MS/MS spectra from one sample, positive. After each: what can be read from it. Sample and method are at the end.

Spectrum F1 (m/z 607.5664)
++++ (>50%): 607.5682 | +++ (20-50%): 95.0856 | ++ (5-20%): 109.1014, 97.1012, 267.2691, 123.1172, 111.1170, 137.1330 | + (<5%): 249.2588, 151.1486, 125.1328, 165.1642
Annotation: Composition C39H75O4+; not identified further. Likely class: Glycerolipids. Observed at 25.0 min.

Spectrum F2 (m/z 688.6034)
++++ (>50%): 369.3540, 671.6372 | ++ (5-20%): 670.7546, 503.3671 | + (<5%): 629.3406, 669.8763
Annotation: CE 20:5, C47H74O2, [M+NH4]+; cholesteryl ester by its class-specific fragments. Observed at 27.6 min.

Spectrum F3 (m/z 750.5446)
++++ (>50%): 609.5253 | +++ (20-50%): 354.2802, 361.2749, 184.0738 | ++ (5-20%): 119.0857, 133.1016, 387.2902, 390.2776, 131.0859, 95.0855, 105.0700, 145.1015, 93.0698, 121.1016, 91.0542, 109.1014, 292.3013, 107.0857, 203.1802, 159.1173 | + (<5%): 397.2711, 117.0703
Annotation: Composition C43H77NO7P+; not identified further. Likely class: Glycerophospholipids. Observed at 19.9 min.

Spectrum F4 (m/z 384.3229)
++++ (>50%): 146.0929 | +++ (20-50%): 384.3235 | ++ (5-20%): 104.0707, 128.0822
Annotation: Assigned ions: 146.0929 C5H12N3O2+, 128.0822 C5H10N3O+, 104.0707 C4H10NO2+. Ion C21H42N3O3+, likely [M+H]+ of C21H41N3O3; structure open. Likely class: Carboxylic acids and derivatives. Observed at 10.0 min.
Chance of each structure for C21H41N3O3 [M+H]+: 15% CCCCCCCCCCCCCCCC(=O)NC(=N)N(C)CC(=O)OC (in silico); 85% none of these

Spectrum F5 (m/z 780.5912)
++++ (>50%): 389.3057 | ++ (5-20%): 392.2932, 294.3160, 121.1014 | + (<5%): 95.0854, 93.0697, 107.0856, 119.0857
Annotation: Composition C45H83NO7P+; not identified further. Likely class: Glycerophospholipids. Observed at 22.6 min.

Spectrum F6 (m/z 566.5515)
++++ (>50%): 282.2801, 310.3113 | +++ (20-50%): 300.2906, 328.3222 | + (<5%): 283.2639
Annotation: Ion C36H72NO3+, likely [M+H]+ of C36H71NO3; structure open. Likely class: Fatty Acyls. Observed at 23.3 min.
Chance of each structure for C36H71NO3 [M+H]+: 6% N-hexadecanoyl-N-(2-hydroxyethyl)octadecanamide, CCCCCCCCCCCCCCCCCC(=O)N(CCO)C(=O)CCCCCCCCCCCCCCC; 3% CCCCCCCCCCCCCCCCCC(=O)NCCOC(=O)CCCCCCCCCCCCCCC (in silico); 3% CCCCCCCCCCCCCCCCCC(=O)OCCNC(=O)CCCCCCCCCCCCCCC (in silico); 88% none of these

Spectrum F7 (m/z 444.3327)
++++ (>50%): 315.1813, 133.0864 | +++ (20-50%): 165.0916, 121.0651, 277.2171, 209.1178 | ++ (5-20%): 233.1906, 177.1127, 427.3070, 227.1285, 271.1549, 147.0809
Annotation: Composition C24H46NO6+; not identified further. Likely class: Benzene and substituted derivatives. Observed at 6.0 min.

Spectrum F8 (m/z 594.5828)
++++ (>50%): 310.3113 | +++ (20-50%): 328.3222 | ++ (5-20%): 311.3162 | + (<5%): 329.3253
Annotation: Ion C38H76NO3+, likely [M+H]+ of C38H75NO3; structure open. Likely class: Fatty Acyls. Observed at 24.3 min.
Chance of each structure for C38H75NO3 [M+H]+: 18% 2-(octadecanoylamino)ethyl octadecanoate, CCCCCCCCCCCCCCCCCC(=O)NCCOC(=O)CCCCCCCCCCCCCCCCC; 3% N-(2-hydroxyethyl)-N-octadecanoyloctadecanamide, CCCCCCCCCCCCCCCCCC(=O)N(CCO)C(=O)CCCCCCCCCCCCCCCCC; 79% none of these

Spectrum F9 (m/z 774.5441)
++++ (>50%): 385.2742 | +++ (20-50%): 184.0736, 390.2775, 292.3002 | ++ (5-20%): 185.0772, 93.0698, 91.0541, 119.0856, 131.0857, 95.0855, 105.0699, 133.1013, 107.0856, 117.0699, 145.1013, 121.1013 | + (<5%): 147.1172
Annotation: Composition C45H77NO7P+; not identified further. Likely class: Glycerophospholipids. Observed at 19.7 min.

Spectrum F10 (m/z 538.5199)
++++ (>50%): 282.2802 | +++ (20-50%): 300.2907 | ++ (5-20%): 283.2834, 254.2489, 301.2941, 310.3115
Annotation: Ion C34H68NO3+, likely [M+H]+ of C34H67NO3; structure open. Likely class: Fatty Acyls. Observed at 22.1 min.
Chance of each structure for C34H67NO3 [M+H]+: 25% 2-(hexadecanoylamino)ethyl hexadecanoate, CCCCCCCCCCCCCCCC(=O)NCCOC(=O)CCCCCCCCCCCCCCC; 6% N-hexadecanoyl-N-(2-hydroxyethyl)hexadecanamide, CCCCCCCCCCCCCCCC(=O)N(CCO)C(=O)CCCCCCCCCCCCCCC; 69% none of these

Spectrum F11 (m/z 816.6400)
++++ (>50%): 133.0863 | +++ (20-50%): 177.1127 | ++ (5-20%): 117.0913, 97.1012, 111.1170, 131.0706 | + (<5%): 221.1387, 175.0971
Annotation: Ion C42H90NO13+, likely [M+NH4]+ of C42H86O13; structure open. Likely class: Organooxygen compounds. Observed at 11.6 min.
Chance of each structure for C42H86O13 [M+NH4]+: 49% CCCCCCCCCCCCCCCCCCOCCOCCOCCOCCOCCOCCOCCOCCOCCOCCOCCOCCO; 51% none of these

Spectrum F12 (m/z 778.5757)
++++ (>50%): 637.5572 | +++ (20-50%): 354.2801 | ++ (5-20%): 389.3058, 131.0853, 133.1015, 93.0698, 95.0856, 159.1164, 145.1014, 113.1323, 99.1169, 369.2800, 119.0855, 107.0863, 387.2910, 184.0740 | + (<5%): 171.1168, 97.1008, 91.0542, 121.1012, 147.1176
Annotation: Fragments: 637.5572 C43H73O3+, 389.3058 C25H41O3+, 354.2801 C24H36NO+, 133.1015 C10H13+, 131.0853 C10H11+, 93.0698 C7H9+. Composition C45H81NO7P+; not identified further. Likely class: Glycerophospholipids. Observed at 21.6 min.

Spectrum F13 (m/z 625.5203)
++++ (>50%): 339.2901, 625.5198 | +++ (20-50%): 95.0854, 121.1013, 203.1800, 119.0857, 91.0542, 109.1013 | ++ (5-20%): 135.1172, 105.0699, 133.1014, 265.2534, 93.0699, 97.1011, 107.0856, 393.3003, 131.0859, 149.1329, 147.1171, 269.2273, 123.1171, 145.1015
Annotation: Ion C41H69O4+, likely [M+H-H2O]+ of C41H70O5; structure open. Likely class: Glycerolipids. Observed at 15.0 min.

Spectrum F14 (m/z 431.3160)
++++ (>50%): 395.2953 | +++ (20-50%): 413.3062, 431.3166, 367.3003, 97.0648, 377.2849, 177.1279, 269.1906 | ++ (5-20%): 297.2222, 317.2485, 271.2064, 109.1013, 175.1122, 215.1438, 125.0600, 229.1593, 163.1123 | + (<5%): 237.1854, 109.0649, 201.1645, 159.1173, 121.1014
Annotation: [M+H]+ of C27H42O4; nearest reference CC(CCCC(C)C1CCC2C3C(O)CC4=CC(=O)CCC4(C)C3CCC12C)C(=O)O, or a close isomer. Ambiguous: CC(CCCC(C)C1CCC2C3C(O)C=C4CC(=O)CCC4(C)C3CCC12C)C(=O)O fits too. Belongs to Lipids and lipid-like molecules > Steroids and steroid derivatives. Observed at 4.4 min.

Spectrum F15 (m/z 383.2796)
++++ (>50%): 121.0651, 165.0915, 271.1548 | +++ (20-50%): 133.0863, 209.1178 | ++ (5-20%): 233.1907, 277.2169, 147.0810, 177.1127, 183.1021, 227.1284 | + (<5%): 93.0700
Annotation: Composition C22H39O5+; not identified further. Likely class: Benzene and substituted derivatives. Observed at 6.2 min.

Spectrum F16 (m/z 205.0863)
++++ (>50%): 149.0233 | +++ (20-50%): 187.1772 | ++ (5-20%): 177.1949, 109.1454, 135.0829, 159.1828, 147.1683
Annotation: Composition C12H13O3+; not identified further. Observed at 7.2 min.

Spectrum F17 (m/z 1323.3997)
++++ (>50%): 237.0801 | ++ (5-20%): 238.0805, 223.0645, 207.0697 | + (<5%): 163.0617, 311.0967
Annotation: No confident match or formula. Observed at 25.1 min.

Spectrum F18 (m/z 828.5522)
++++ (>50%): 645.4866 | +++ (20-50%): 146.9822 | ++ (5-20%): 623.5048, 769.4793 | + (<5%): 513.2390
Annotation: Ion C46H80NNaO8P+, likely [M+Na]+ of C46H80NO8P; structure open. Observed at 18.1 min.

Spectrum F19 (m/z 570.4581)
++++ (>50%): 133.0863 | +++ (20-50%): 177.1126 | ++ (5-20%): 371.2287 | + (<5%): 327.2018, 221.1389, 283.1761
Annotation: Ion C29H64NO9+, likely [M+NH4]+ of C29H60O9; structure open. Observed at 7.5 min.
Chance of each structure for C29H60O9 [M+NH4]+: 27% CCCCCCCCCCCC(C)OCCOCCOCCOCCOCCOCCOCCOCCO; 18% CCCCCCCCCCCCCOCCOCCOCCOCCOCCOCCOCCOCCO; 55% none of these

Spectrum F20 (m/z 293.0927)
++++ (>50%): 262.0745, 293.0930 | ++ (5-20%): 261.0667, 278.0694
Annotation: Ion C17H13N2O3+, likely [M+H]+ of C17H12N2O3; structure open. Observed at 3.6 min.
Chance of each structure for C17H12N2O3 [M+H]+: 14% COn1c(O)c(C2=Nc3ccccc3C2=O)c2ccccc21 (in silico); 8% COn1c(O)c(C2=c3ccccc3=NC2=O)c2ccccc21 (in silico); 78% none of these

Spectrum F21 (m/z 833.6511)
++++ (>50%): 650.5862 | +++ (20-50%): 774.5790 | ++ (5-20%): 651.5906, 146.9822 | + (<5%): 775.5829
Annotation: Ion C47H91N2NaO6P+, likely [M+Na]+ of C47H91N2O6P; structure open. Likely class: Sphingolipids. Observed at 22.0 min.

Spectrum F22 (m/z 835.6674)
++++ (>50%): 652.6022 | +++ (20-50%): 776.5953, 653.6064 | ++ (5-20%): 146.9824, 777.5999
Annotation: Ion C47H93N2NaO6P+, likely [M+Na]+ of C47H93N2O6P; structure open. Likely class: Sphingolipids. Observed at 23.0 min.

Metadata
Organism or sample type: Homo sapiens
MS platform: LTQ Velos ETD
Preparation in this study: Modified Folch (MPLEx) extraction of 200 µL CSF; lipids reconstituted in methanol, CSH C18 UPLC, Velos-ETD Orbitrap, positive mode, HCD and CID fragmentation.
Material: cerebrospinal fluid
Method: lipidomics LC-MS/MS positive mode
Clinical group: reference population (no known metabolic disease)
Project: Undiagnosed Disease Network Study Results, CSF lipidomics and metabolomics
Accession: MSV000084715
